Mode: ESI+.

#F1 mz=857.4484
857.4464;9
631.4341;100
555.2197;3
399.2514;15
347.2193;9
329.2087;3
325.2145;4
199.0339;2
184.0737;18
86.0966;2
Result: No confident match or formula. Retention time: 10.7 min.

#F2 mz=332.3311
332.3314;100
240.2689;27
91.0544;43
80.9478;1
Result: [M]+ of C23H42N: Benzyl-dimethyl-tetradecylammonium, CCCCCCCCCCCCCC[N+](C)(C)Cc1ccccc1, or an isomer much like it. (p = 0.94). Retention time: 10.7 min.
Annotated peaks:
  91.0544 = C7H7+
  240.2689 = C16H34N+
  332.3314 = C23H42N+ (precursor)
Ranked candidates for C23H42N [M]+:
  Benzyl-dimethyl-tetradecylammonium, CCCCCCCCCCCCCC[N+](C)(C)Cc1ccccc1: 94%
  other: 6%

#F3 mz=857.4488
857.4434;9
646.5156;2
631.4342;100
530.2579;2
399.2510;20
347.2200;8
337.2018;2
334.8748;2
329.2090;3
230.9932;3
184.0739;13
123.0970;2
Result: Unknown. Retention time: 10.8 min.

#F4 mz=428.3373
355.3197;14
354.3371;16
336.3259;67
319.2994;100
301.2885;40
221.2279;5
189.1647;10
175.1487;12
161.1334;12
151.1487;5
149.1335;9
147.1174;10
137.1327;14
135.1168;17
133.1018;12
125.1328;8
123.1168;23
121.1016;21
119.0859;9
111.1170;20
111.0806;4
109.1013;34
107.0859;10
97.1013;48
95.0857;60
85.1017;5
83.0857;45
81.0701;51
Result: The ion is C24H46NO5+. (p = 0.96). Retention time: 10.9 min.
Annotated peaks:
  81.0701 = C6H9+
  83.0857 = C6H11+
  85.1017 = C6H13+
  95.0857 = C7H11+
  97.1013 = C7H13+
  107.0859 = C8H11+
  109.1013 = C8H13+
  111.0806 = C7H11O+
  111.1170 = C8H15+
  119.0859 = C9H11+
  121.1016 = C9H13+
  123.1168 = C9H15+
  125.1328 = C9H17+
  133.1018 = C10H13+
  135.1168 = C10H15+
  137.1327 = C10H17+
  147.1174 = C11H15+
  149.1335 = C11H17+
  151.1487 = C11H19+
  161.1334 = C12H17+
  175.1487 = C13H19+
  189.1647 = C14H21+
  301.2885 = C22H37+
  319.2994 = C22H39O+
  336.3259 = C22H42NO+
  354.3371 = C22H44NO2+

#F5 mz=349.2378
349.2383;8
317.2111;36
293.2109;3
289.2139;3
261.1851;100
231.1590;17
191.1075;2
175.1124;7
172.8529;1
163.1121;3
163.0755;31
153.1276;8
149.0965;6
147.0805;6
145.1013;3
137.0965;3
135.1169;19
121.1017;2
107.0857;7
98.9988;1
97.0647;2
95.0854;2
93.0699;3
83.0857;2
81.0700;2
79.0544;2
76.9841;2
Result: C21H33O4+; most likely C21H32O4 as [M+H]+. No structure assigned. (p = 0.88). Retention time: 11.0 min.
Annotated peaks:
  107.0857 = C8H11+
  135.1169 = C10H15+
  147.0805 = C10H11O+
  149.0965 = C10H13O+
  153.1276 = C10H17O+
  163.0755 = C10H11O2+
  175.1124 = C12H15O+
  231.1590 = C12H23O4+
  261.1851 = C17H25O2+
  317.2111 = C20H29O3+
  349.2383 = C21H33O4+ (precursor)

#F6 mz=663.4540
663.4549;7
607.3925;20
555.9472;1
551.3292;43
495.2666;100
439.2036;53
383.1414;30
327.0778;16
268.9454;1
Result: C42H63O4P, seen as [M+H]+. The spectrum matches Tris(2,4-di-tert-butylphenyl)phosphate, CC(C)(C)c1ccc(OP(=O)(Oc2ccc(C(C)(C)C)cc2C(C)(C)C)Oc2ccc(C(C)(C)C)cc2C(C)(C)C)c(C(C)(C)C)c1 (MSI level 2). Compound class: Organic acids and derivatives > Organic phosphoric acids and derivatives. Retention time: 11.3 min.
Annotated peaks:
  383.1414 = C22H24O4P+
  439.2036 = C26H32O4P+
  495.2666 = C30H40O4P+
  551.3292 = C34H48O4P+
  607.3925 = C38H56O4P+
  663.4549 = C42H64O4P+ (precursor)

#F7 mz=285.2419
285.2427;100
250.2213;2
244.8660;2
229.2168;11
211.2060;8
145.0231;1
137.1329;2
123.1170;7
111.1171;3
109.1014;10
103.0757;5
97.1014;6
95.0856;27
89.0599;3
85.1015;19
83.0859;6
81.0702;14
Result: The ion is C17H33O3+. (p = 1.00). Retention time: 11.3 min.
Annotated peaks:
  81.0702 = C6H9+
  83.0859 = C6H11+
  85.1015 = C6H13+
  95.0856 = C7H11+
  97.1014 = C7H13+
  103.0757 = C5H11O2+
  109.1014 = C8H13+
  111.1171 = C8H15+
  123.1170 = C9H15+
  137.1329 = C10H17+
  211.2060 = C14H27O+
  229.2168 = C14H29O2+
  285.2427 = C17H33O3+ (precursor)

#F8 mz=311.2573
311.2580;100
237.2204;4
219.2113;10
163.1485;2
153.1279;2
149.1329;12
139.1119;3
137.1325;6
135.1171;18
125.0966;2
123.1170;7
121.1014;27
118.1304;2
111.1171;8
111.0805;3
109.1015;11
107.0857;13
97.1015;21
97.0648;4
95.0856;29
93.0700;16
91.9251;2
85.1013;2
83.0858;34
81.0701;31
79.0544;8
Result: The ion is C19H35O3+. (p = 1.00). Retention time: 11.3 min.
Annotated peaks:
  79.0544 = C6H7+
  81.0701 = C6H9+
  83.0858 = C6H11+
  85.1013 = C6H13+
  93.0700 = C7H9+
  95.0856 = C7H11+
  97.0648 = C6H9O+
  97.1015 = C7H13+
  107.0857 = C8H11+
  109.1015 = C8H13+
  111.0805 = C7H11O+
  111.1171 = C8H15+
  121.1014 = C9H13+
  123.1170 = C9H15+
  125.0966 = C8H13O+
  135.1171 = C10H15+
  137.1325 = C10H17+
  139.1119 = C9H15O+
  149.1329 = C11H17+
  153.1279 = C10H17O+
  163.1485 = C12H19+
  219.2113 = C16H27+
  311.2580 = C19H35O3+ (precursor)

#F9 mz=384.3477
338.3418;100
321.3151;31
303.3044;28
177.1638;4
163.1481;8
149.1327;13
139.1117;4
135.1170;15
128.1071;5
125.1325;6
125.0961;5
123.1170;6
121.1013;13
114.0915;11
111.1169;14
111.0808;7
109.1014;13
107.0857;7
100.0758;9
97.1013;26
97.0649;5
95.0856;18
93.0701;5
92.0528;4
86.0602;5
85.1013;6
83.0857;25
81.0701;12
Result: C23H46NO3+; most likely C23H45NO3 as [M+H]+. No structure assigned. (p = 0.98). Retention time: 11.4 min.
Annotated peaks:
  81.0701 = C6H9+
  83.0857 = C6H11+
  85.1013 = C6H13+
  86.0602 = C4H8NO+
  93.0701 = C7H9+
  95.0856 = C7H11+
  97.0649 = C6H9O+
  97.1013 = C7H13+
  100.0758 = C5H10NO+
  107.0857 = C8H11+
  109.1014 = C8H13+
  111.0808 = C7H11O+
  111.1169 = C8H15+
  114.0915 = C6H12NO+
  121.1013 = C9H13+
  123.1170 = C9H15+
  125.0961 = C8H13O+
  125.1325 = C9H17+
  128.1071 = C7H14NO+
  135.1170 = C10H15+
  149.1327 = C11H17+
  163.1481 = C12H19+
  303.3044 = C22H39+
  321.3151 = C22H41O+
  338.3418 = C22H44NO+
Ranked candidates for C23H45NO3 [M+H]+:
  23-amino-23-oxotricosanoic acid, NC(=O)CCCCCCCCCCCCCCCCCCCCCC(=O)O: 14%
  other: 86%

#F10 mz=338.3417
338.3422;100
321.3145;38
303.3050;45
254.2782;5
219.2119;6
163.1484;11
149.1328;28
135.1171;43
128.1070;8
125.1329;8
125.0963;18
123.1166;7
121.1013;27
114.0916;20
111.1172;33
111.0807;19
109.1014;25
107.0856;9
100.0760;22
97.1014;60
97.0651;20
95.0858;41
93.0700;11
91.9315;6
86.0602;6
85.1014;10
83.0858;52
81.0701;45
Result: The ion is C22H44NO+. Likely class: Fatty Acyls. (p = 1.00). Retention time: 11.4 min.
Annotated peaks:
  81.0701 = C6H9+
  83.0858 = C6H11+
  85.1014 = C6H13+
  86.0602 = C4H8NO+
  93.0700 = C7H9+
  95.0858 = C7H11+
  97.0651 = C6H9O+
  97.1014 = C7H13+
  100.0760 = C5H10NO+
  107.0856 = C8H11+
  109.1014 = C8H13+
  111.0807 = C7H11O+
  111.1172 = C8H15+
  114.0916 = C6H12NO+
  121.1013 = C9H13+
  123.1166 = C9H15+
  125.0963 = C8H13O+
  125.1329 = C9H17+
  128.1070 = C7H14NO+
  135.1171 = C10H15+
  149.1328 = C11H17+
  163.1484 = C12H19+
  303.3050 = C22H39+
  338.3422 = C22H44NO+ (precursor)

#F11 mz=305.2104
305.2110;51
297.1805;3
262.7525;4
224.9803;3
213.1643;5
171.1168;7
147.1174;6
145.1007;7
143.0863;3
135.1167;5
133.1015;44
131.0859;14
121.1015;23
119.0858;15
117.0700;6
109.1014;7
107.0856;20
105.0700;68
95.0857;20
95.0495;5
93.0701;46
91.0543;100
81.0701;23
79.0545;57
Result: The ion is C19H29O3+. (p = 0.99). Retention time: 11.5 min.
Annotated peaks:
  79.0545 = C6H7+
  81.0701 = C6H9+
  91.0543 = C7H7+
  93.0701 = C7H9+
  95.0495 = C6H7O+
  95.0857 = C7H11+
  105.0700 = C8H9+
  107.0856 = C8H11+
  109.1014 = C8H13+
  117.0700 = C9H9+
  119.0858 = C9H11+
  121.1015 = C9H13+
  131.0859 = C10H11+
  133.1015 = C10H13+
  135.1167 = C10H15+
  145.1007 = C11H13+
  147.1174 = C11H15+
  171.1168 = C13H15+
  213.1643 = C16H21+
  305.2110 = C19H29O3+ (precursor)

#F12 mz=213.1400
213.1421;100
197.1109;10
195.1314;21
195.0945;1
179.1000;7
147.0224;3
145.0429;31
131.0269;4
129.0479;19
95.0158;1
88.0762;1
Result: No confident match or formula. Retention time: 11.6 min.

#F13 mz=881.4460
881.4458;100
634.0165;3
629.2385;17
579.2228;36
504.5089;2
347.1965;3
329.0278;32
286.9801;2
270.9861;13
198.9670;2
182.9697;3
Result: Not annotated. Retention time: 11.9 min.

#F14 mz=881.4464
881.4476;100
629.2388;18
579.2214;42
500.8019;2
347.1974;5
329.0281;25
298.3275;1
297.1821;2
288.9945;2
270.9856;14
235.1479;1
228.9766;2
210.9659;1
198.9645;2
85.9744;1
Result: Not annotated. Retention time: 12.0 min.

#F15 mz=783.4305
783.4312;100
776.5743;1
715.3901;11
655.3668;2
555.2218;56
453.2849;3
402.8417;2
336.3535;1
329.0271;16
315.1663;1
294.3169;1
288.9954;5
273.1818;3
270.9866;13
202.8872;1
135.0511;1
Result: Unknown. Retention time: 12.1 min.

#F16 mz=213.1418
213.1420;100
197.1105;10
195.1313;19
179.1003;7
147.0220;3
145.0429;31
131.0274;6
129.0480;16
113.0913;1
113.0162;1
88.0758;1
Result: Unassigned. Retention time: 12.1 min.

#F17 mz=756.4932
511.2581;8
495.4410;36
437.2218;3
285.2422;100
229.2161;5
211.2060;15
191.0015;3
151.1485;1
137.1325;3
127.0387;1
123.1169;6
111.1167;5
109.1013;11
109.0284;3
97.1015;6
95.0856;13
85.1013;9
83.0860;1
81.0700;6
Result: Fragments are those of a sulfoquinovosyldiacylglycerol. Mass fits SQDG 14:0_14:0, C37H70O12S, as [M+NH4]+. Retention time: 12.3 min.
Annotated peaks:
  81.0700 = C6H9+
  85.1013 = C6H13+
  95.0856 = C7H11+
  97.1015 = C7H13+
  109.1013 = C8H13+
  111.1167 = C8H15+
  123.1169 = C9H15+
  211.2060 = C14H27O+
  229.2161 = C14H29O2+
  285.2422 = C17H33O3+
  495.4410 = C31H59O4+
  511.2581 = C23H43O10S+

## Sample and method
Organism or sample type: Pseudo-nitzschia multiseries
Acquired on: Q-Exactive
Sample: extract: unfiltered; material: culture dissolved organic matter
Title: Pseudonitzschia Metabolomes
Keywords: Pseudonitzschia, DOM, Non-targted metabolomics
